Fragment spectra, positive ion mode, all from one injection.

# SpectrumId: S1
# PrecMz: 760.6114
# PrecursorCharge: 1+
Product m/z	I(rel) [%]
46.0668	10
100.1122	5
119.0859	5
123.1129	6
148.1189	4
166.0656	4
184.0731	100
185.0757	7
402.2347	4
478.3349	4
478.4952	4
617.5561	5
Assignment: Not annotated.

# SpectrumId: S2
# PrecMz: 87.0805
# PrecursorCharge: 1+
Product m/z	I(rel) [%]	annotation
43.0180	100	C2H3O+ (C3H8 lost)
53.0386	20	C4H5+ (CH6O lost)
55.0547	50	C4H7+ (CH4O lost)
57.0345	39	C3H5O+ (C2H6 lost)
57.9313	14
68.9338	10
69.9324	36
70.9416	38
71.0477	3
72.0452	39
72.0622	6
72.0738	3
Assignment: Likely formula C5H10O ([M+H]+, ion C5H11O+). Likely class: Organooxygen compounds.
Candidates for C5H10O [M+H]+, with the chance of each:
  0.13 2-Pentanone, CCCC(C)=O
  0.05 2-methyl-3-buten-2-ol, C=CC(C)(C)O
  0.05 2-penten-1-ol, CCC=CCO
  0.03 PRENOL, CC(C)=CCO
  0.74 other

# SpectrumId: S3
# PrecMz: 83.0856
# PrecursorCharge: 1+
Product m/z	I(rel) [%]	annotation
41.0392	100	C3H5+ (C3H6 lost)
42.0338	59
53.0386	13	C4H5+ (C2H6 lost)
53.9393	14
55.0552	48	C4H7+ (C2H4 lost)
56.0484	5
Assignment: Ion formula C6H11+; adduct and structure open.

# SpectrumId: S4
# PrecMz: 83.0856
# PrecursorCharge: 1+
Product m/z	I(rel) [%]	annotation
42.0348	32
43.0425	8
53.0365	10
55.0545	100	C4H7+ (C2H4 lost)
56.0498	75
67.0543	24	C5H7+ (CH4 lost)
Assignment: Ion formula C6H11+; adduct and structure open.
Candidates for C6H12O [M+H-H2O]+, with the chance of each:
  0.08 3-Hexen-1-ol, CCC=CCCO
  0.06 1-hexen-3-ol, C=CC(O)CCC
  0.04 1-Methylcyclopentanol, CC1(O)CCCC1
  0.04 Cyclohexanol, OC1CCCCC1
  0.03 3-Methyl-1-penten-3-ol, C=CC(C)(O)CC
  0.75 other

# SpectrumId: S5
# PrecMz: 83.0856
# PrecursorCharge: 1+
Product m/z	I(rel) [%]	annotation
41.0388	33	C3H5+ (C3H6 lost)
42.0333	10
53.9394	7
55.0546	100	C4H7+ (C2H4 lost)
56.0508	5
68.9514	22
Assignment: Ion formula C6H11+; adduct and structure open.

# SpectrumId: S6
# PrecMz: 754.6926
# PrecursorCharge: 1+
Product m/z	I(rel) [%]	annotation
86.0977	8
95.0828	11
109.1026	4
125.1292	3
211.2078	6
285.2487	12
287.1300	6
414.8657	20
467.4111	39	C29H55O4+
469.9194	6
481.2903	4
481.4259	100	C30H57O4+
482.4229	15	C29H56NO4+
485.1814	4
495.3488	4
495.3911	27
495.4415	61	C31H59O4+
495.9574	5
496.4359	4
500.2650	12
508.8568	5
509.4067	10
509.4533	86	C32H61O4+
510.4527	12	C31H60NO4+
523.4650	3
523.9827	3
524.4628	6	C32H62NO4+
537.4881	88	C34H65O4+
538.4970	14
538.9819	4
551.4972	7
565.5096	34
677.5898	5
736.5639	4
754.6849	23	C46H92NO6+ precursor
Assignment: Ion formula C46H92NO6+; adduct and structure open. Likely class: Glycerolipids.

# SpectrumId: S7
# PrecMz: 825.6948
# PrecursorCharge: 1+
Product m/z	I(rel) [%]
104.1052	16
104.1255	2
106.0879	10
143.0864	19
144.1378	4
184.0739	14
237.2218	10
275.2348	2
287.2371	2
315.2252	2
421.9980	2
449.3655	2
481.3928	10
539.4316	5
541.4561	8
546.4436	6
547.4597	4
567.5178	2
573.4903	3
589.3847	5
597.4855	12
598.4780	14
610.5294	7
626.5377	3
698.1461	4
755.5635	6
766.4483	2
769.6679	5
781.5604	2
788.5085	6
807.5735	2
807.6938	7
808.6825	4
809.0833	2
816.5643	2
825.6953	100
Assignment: Unassigned.

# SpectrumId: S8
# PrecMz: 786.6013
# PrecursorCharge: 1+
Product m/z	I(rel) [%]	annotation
88.1114	6	C5H14N+
124.0853	5
184.0727	100	C5H15NO4P+
185.0771	10
310.1647	3
313.2701	7
362.9247	3
583.1451	7
640.6951	5
786.6008	39	C44H85NO8P+ precursor
Assignment: phosphatidylcholine; PC 36:2; C44H84NO8P; [M+H]+.

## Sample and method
Organism: Homo sapiens
Instrument: 6545 Q-TOF LC/MS
Dataset: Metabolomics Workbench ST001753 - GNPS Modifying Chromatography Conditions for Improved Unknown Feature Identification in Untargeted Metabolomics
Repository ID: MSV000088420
